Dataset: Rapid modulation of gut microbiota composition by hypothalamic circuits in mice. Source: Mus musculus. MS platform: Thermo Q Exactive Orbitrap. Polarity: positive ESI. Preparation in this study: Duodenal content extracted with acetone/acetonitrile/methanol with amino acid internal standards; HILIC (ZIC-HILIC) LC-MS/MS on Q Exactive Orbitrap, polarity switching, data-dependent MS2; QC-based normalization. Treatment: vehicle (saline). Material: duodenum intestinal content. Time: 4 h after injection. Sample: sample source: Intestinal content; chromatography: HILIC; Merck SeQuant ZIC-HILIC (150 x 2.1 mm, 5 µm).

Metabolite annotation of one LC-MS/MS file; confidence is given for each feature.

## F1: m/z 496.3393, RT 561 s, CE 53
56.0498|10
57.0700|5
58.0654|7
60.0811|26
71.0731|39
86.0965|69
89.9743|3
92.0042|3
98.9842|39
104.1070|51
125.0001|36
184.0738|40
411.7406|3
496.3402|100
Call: Lipid: LPC 16:0 (C24H50NO7P, [M+H]+).
Assigned peaks: 496.3402 = C24H51NO7P+ precursor; 184.0738 = C5H15NO4P+; 125.0001 = C2H6O4P+; 104.1070 = C5H14NO+; 98.9842 = H4O4P+; 86.0965 = C5H12N+; 60.0811 = C3H10N+; 58.0654 = C3H8N+; 57.0700 = C4H9+; 56.0498 = C3H6N+

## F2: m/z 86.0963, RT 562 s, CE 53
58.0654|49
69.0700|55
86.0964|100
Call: The ion is C5H12N+. Possibly formed in the source. Estimated probability 1.00.
Assigned peaks: 86.0964 = C5H12N+ precursor; 69.0700 = C5H9+ loss of NH3; 58.0654 = C3H8N+ loss of C2H4

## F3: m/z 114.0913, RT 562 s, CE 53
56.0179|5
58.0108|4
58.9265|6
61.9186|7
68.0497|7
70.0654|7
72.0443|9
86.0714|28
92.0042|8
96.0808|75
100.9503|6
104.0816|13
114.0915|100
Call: The ion is C6H12NO+. Estimated probability 0.97.
Assigned peaks: 114.0915 = C6H12NO+ precursor; 96.0808 = C6H10N+ loss of H2O; 72.0443 = C3H6NO+ loss of C3H6; 70.0654 = C4H8N+ loss of C2H4O; 68.0497 = C4H6N+ loss of C2H6O

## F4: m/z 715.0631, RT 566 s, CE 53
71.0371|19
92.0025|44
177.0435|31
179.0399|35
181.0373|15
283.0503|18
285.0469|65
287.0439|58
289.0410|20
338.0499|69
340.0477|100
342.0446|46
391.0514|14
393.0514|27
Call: No confident match or formula.

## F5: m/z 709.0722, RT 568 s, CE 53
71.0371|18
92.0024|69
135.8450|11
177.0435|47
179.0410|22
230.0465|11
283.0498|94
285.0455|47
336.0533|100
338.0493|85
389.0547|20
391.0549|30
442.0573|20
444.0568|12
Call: No annotation.

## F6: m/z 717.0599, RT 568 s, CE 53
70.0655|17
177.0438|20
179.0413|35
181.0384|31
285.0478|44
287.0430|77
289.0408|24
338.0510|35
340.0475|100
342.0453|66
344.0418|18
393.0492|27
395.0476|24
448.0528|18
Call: Unknown.

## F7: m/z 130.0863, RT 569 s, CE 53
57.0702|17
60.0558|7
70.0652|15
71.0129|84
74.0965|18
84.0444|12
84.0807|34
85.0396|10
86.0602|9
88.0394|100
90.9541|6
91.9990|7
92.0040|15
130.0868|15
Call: Likely formula C6H11NO2 ([M+H]+, ion C6H12NO2+). Estimated probability 0.92.
Candidates for C6H11NO2 [M+H]+, with the chance of each: CC(C)NC(=O)C=CO (in silico) 9%; 3-propoxyprop-2-enamide, CCCOC=CC(N)=O 3%; 3-hydroxy-N-propylprop-2-enamide, CCCNC(=O)C=CO 3%; not listed 85%
Assigned peaks: 130.0868 = C6H12NO2+ precursor; 88.0394 = C3H6NO2+ loss of C3H6; 86.0602 = C4H8NO+ loss of C2H4O; 84.0807 = C5H10N+ loss of CH2O2; 84.0444 = C4H6NO+ loss of C2H6O; 74.0965 = C4H12N+ loss of C2O2; 71.0129 = C3H3O2+ loss of C3H9N; 70.0652 = C4H8N+ loss of C2H4O2; 57.0702 = C4H9+ loss of C2H3NO2

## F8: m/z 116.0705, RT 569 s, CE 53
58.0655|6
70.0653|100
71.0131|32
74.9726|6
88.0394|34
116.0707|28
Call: Likely formula C5H9NO2 ([M+H]+, ion C5H10NO2+). Estimated probability 0.88.
Candidates for C5H9NO2 [M+H]+, with the chance of each: Proline, O=C(O)C1CCCN1 41%; not listed 59%
Assigned peaks: 116.0707 = C5H10NO2+ precursor; 88.0394 = C3H6NO2+ loss of C2H4; 71.0131 = C3H3O2+ loss of C2H7N; 70.0653 = C4H8N+ loss of CH2O2; 58.0655 = C3H8N+ loss of C2H2O2

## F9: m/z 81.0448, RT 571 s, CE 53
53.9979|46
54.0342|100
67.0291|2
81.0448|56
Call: Likely formula C4H4N2 ([M+H]+, ion C4H5N2+). Estimated probability 0.90.
Candidates for C4H4N2 [M+H]+, with the chance of each: Pyrimidine, c1cncnc1 30%; Pyrazine, c1cnccn1 17%; Succinonitrile, N#CCCC#N 9%; Pyridazine, c1ccnnc1 8%; cyclobut-3-ene-1,2-diimine, N=c1ccc1=N 6%; not listed 30%
Assigned peaks: 81.0448 = C4H5N2+ precursor; 54.0342 = C3H4N+ loss of HCN

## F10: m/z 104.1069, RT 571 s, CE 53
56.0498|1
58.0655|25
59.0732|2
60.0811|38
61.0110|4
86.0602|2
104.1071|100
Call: The ion is C5H14NO+. Likely class: Organonitrogen compounds. Estimated probability 1.00.
Assigned peaks: 104.1071 = C5H14NO+ precursor; 60.0811 = C3H10N+ loss of C2H4O; 58.0655 = C3H8N+ loss of C2H6O

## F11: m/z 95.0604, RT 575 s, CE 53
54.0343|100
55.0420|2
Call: The ion is C5H7N2+. Estimated probability 1.00.
Assigned peaks: 54.0343 = C3H4N+ loss of C2H3N

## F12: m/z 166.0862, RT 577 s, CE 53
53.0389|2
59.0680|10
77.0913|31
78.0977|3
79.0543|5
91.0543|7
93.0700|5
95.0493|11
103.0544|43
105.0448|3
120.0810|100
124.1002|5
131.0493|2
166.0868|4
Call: Putatively Phenylalanine (C9H11NO2, [M+H]+): NC(Cc1ccccc1)C(=O)O.
Assigned peaks: 166.0868 = C9H12NO2+ precursor; 120.0810 = C8H10N+ phenylalanine immonium; 103.0544 = C8H7+ loss of CH5NO2; 95.0493 = C6H7O+ loss of C3H5NO; 93.0700 = C7H9+ loss of C2H3NO2; 91.0543 = C7H7+ benzyl/tropylium; 79.0543 = C6H7+ loss of C3H5NO2; 53.0389 = C4H5+

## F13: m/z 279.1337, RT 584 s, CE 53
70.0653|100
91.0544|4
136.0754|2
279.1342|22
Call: Likely formula C14H18N2O4 ([M+H]+, ion C14H19N2O4+). Likely class: Carboxylic acids and derivatives. Estimated probability 0.99.
Candidates for C14H18N2O4 [M+H]+, with the chance of each: prolyltyrosine, O=C(O)C(Cc1ccc(O)cc1)NC(=O)C1CCCN1 46%; not listed 54%
Assigned peaks: 279.1342 = C14H19N2O4+ precursor; 91.0544 = C7H7+; 70.0653 = C4H8N+

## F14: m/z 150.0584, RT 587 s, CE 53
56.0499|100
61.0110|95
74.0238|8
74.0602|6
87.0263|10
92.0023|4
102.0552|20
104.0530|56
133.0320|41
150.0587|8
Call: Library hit: Methionine; C5H11NO2S; [M+H]+; CSCCC(N)C(=O)O.
Assigned peaks: 150.0587 = C5H12NO2S+ precursor; 133.0320 = C5H9O2S+ loss of NH3; 104.0530 = C4H10NS+ loss of CH2O2; 102.0552 = C4H8NO2+ loss of CH4S; 87.0263 = C4H7S+ loss of CH5NO2; 74.0602 = C3H8NO+ loss of C2H4OS; 74.0238 = C2H4NO2+ loss of C3H8S; 61.0110 = C2H5S+ loss of C3H7NO2; 56.0499 = C3H6N+ loss of C2H6O2S

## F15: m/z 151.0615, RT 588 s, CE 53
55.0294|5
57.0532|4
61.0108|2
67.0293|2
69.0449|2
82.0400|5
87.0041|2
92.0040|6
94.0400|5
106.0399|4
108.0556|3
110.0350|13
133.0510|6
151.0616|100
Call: The ion is C6H7N4O+. Estimated probability 1.00.
Assigned peaks: 151.0616 = C6H7N4O+ precursor; 133.0510 = C6H5N4+ loss of H2O; 110.0350 = C4H4N3O+ loss of C2H3N; 108.0556 = C5H6N3+ loss of HNCO; 106.0399 = C5H4N3+ loss of CH3NO; 94.0400 = C4H4N3+ loss of C2H3NO; 82.0400 = C3H4N3+ loss of C3H3NO; 69.0449 = C3H5N2+ loss of C3H2N2O; 67.0293 = C3H3N2+ loss of C3H4N2O; 55.0294 = C2H3N2+ loss of C4H4N2O

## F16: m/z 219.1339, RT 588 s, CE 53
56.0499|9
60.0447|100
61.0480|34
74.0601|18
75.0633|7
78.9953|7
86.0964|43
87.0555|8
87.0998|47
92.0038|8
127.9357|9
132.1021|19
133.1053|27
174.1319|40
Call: Likely formula C9H18N2O4 ([M+H]+, ion C9H19N2O4+). Estimated probability 0.98.
Candidates for C9H18N2O4 [M+H]+, with the chance of each: Serylleucine, CC(C)CC(NC(=O)C(N)CO)C(=O)O 17%; not listed 83%
Assigned peaks: 132.1021 = C6H14NO2+ loss of C3H5NO2; 87.0555 = C3H7N2O+; 86.0964 = C5H12N+; 74.0601 = C3H8NO+; 60.0447 = C2H6NO+; 56.0499 = C3H6N+

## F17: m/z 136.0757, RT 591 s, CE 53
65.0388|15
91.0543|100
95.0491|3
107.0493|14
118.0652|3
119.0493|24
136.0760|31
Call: The ion is C8H10NO+. Likely class: Phenols. Possibly formed in the source. Estimated probability 1.00.
Assigned peaks: 136.0760 = C8H10NO+ precursor; 119.0493 = C8H7O+ loss of NH3; 107.0493 = C7H7O+ loss of CH3N; 91.0543 = C7H7+ loss of CH3NO; 65.0388 = C5H5+ loss of C3H5NO

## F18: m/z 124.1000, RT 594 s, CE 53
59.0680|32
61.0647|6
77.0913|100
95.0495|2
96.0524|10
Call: Unknown.

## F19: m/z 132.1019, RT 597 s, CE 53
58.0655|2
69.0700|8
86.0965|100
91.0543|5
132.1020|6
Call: Likely formula C6H13NO2 ([M+H]+, ion C6H14NO2+). Estimated probability 0.99.
Candidates for C6H13NO2 [M+H]+, with the chance of each: Leucine, CC(C)CC(N)C(=O)O 9%; Isoleucine, CCC(C)C(N)C(=O)O 5%; Norleucine, CCCCC(N)C(=O)O 4%; not listed 82%
Assigned peaks: 132.1020 = C6H14NO2+ precursor; 86.0965 = C5H12N+ loss of CH2O2; 69.0700 = C5H9+ loss of CH5NO2

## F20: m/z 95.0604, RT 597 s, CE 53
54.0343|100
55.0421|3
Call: The ion is C5H7N2+. Estimated probability 1.00.
Assigned peaks: 54.0343 = C3H4N+ loss of C2H3N

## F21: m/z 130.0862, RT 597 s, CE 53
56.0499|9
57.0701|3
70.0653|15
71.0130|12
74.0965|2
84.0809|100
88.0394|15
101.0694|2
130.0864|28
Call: Likely formula C6H11NO2 ([M+H]+, ion C6H12NO2+). Likely class: Carboxylic acids and derivatives. Estimated probability 0.99.
Candidates for C6H11NO2 [M+H]+, with the chance of each: Pipecolic acid, O=C(O)C1CCCCN1 34%; 2-iminohexanoic acid, CCCCC(=N)C(=O)O 4%; not listed 62%
Assigned peaks: 130.0864 = C6H12NO2+ precursor; 88.0394 = C3H6NO2+ loss of C3H6; 84.0809 = C5H10N+ loss of CH2O2; 71.0130 = C3H3O2+ loss of C3H9N; 70.0653 = C4H8N+ loss of C2H4O2; 56.0499 = C3H6N+ loss of C3H6O2

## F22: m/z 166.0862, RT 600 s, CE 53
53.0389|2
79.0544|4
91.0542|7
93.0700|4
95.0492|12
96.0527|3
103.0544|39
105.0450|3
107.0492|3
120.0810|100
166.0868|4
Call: C9H11NO2, seen as [M+H]+; assigned to Phenylalanine, NC(Cc1ccccc1)C(=O)O. Estimated probability 0.96.
Candidates for C9H11NO2 [M+H]+, with the chance of each: Phenylalanine, NC(Cc1ccccc1)C(=O)O 96%; not listed 4%
Assigned peaks: 166.0868 = C9H12NO2+ precursor; 120.0810 = C8H10N+ phenylalanine immonium; 103.0544 = C8H7+ loss of CH5NO2; 95.0492 = C6H7O+ loss of C3H5NO; 91.0542 = C7H7+ benzyl/tropylium

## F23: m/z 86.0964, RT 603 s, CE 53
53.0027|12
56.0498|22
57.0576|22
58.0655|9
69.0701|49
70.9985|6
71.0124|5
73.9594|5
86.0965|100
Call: The ion is C5H12N+. Estimated probability 1.00.
Assigned peaks: 86.0965 = C5H12N+ precursor; 69.0701 = C5H9+ loss of NH3; 58.0655 = C3H8N+ loss of C2H4; 56.0498 = C3H6N+ loss of C2H6

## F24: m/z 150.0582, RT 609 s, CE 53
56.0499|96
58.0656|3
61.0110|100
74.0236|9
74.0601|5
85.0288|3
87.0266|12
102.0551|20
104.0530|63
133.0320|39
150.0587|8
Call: [M+H]+, C5H11NO2S, CSCCC(N)C(=O)O, Methionine [level 2].
Assigned peaks: 150.0587 = C5H12NO2S+ precursor; 133.0320 = C5H9O2S+ loss of NH3; 104.0530 = C4H10NS+ loss of CH2O2; 102.0551 = C4H8NO2+ loss of CH4S; 87.0266 = C4H7S+ loss of CH5NO2; 85.0288 = C4H5O2+ loss of CH7NS; 74.0601 = C3H8NO+ loss of C2H4OS; 74.0236 = C2H4NO2+ loss of C3H8S; 61.0110 = C2H5S+ loss of C3H7NO2; 56.0499 = C3H6N+ loss of C2H6O2S

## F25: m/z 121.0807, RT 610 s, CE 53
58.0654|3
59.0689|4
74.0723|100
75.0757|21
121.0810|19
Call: Not annotated.

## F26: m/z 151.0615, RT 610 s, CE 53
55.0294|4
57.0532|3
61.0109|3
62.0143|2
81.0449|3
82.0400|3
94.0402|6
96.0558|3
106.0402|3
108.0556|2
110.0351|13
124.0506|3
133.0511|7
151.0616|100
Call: The ion is C6H7N4O+. Estimated probability 1.00.
Assigned peaks: 151.0616 = C6H7N4O+ precursor; 133.0511 = C6H5N4+ loss of H2O; 124.0506 = C5H6N3O+ loss of HCN; 110.0351 = C4H4N3O+ loss of C2H3N; 108.0556 = C5H6N3+ loss of HNCO; 106.0402 = C5H4N3+ loss of CH3NO; 96.0558 = C4H6N3+ loss of C2HNO; 94.0402 = C4H4N3+ loss of C2H3NO; 82.0400 = C3H4N3+ loss of C3H3NO; 81.0449 = C4H5N2+ loss of C2H2N2O; 55.0294 = C2H3N2+ loss of C4H4N2O

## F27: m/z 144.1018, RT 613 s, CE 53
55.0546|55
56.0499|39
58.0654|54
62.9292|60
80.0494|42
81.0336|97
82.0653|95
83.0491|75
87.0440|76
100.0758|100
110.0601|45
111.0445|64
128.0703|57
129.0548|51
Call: The ion is C7H14NO2+. Estimated probability 0.93.
Assigned peaks: 128.0703 = C6H10NO2+ loss of CH4; 110.0601 = C6H8NO+ loss of CH6O; 100.0758 = C5H10NO+ loss of C2H4O; 87.0440 = C4H7O2+ loss of C3H7N; 83.0491 = C5H7O+ loss of C2H7NO; 82.0653 = C5H8N+ loss of C2H6O2; 81.0336 = C5H5O+ loss of C2H9NO; 80.0494 = C5H6N+ loss of C2H8O2; 58.0654 = C3H8N+ loss of C4H6O2; 56.0499 = C3H6N+ loss of C4H8O2; 55.0546 = C4H7+ loss of C3H7NO2

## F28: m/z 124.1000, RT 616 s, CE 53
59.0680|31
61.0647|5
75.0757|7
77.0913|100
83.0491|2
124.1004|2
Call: Unknown.

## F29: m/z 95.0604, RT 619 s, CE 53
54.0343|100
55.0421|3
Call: The ion is C5H7N2+. Possibly formed in the source. Estimated probability 1.00.
Assigned peaks: 54.0343 = C3H4N+ loss of C2H3N

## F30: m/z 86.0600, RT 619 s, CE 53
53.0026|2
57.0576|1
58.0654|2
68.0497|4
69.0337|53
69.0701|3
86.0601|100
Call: The ion is C4H8NO+. Possibly formed in the source. Estimated probability 1.00.
Assigned peaks: 86.0601 = C4H8NO+ precursor; 69.0337 = C4H5O+ loss of NH3; 68.0497 = C4H6N+ loss of H2O

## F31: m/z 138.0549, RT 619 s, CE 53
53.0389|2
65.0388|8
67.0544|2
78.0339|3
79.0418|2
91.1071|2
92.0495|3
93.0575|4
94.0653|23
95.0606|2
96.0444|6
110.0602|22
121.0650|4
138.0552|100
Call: The ion is C7H8NO2+. Estimated probability 1.00.
Assigned peaks: 138.0552 = C7H8NO2+ precursor; 110.0602 = C6H8NO+ loss of CO; 96.0444 = C5H6NO+ loss of C2H2O; 94.0653 = C6H8N+ loss of CO2; 93.0575 = C6H7N+•; 92.0495 = C6H6N+ loss of CH2O2; 79.0418 = C5H5N+•; 78.0339 = C5H4N+ loss of C2H4O2; 67.0544 = C5H7+ loss of C2HNO2; 65.0388 = C5H5+ loss of C2H3NO2; 53.0389 = C4H5+ loss of C3H3NO2

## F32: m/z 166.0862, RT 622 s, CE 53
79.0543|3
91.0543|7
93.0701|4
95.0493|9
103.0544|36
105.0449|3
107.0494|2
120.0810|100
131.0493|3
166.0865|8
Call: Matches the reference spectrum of Phenylalanine. Formula C9H11NO2, ion [M+H]+, structure NC(Cc1ccccc1)C(=O)O.
Assigned peaks: 166.0865 = C9H12NO2+ precursor; 120.0810 = C8H10N+ phenylalanine immonium; 107.0494 = C7H7O+ loss of C2H5NO; 103.0544 = C8H7+ loss of CH5NO2; 95.0493 = C6H7O+ loss of C3H5NO; 93.0701 = C7H9+ loss of C2H3NO2; 91.0543 = C7H7+ benzyl/tropylium; 79.0543 = C6H7+ loss of C3H5NO2

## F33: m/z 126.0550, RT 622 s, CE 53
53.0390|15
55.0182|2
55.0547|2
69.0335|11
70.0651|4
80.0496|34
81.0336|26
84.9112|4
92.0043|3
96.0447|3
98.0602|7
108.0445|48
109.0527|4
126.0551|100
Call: Likely formula C6H7NO2 ([M+H]+, ion C6H8NO2+). Estimated probability 0.96.
Candidates for C6H7NO2 [M+H]+, with the chance of each: 4-Aminocatechol, Nc1ccc(O)c(O)c1 6%; 3-aminobenzene-1,2-diol, Nc1cccc(O)c1O 4%; not listed 90%
Assigned peaks: 126.0551 = C6H8NO2+ precursor; 108.0445 = C6H6NO+ loss of H2O; 98.0602 = C5H8NO+ loss of CO; 96.0447 = C5H6NO+ loss of CH2O; 81.0336 = C5H5O+ loss of CH3NO; 80.0496 = C5H6N+ loss of CH2O2; 70.0651 = C4H8N+ loss of C2O2; 69.0335 = C4H5O+ loss of C2H3NO; 55.0547 = C4H7+ loss of C2HNO2; 55.0182 = C3H3O+ loss of C3H5NO; 53.0390 = C4H5+ loss of C2H3NO2
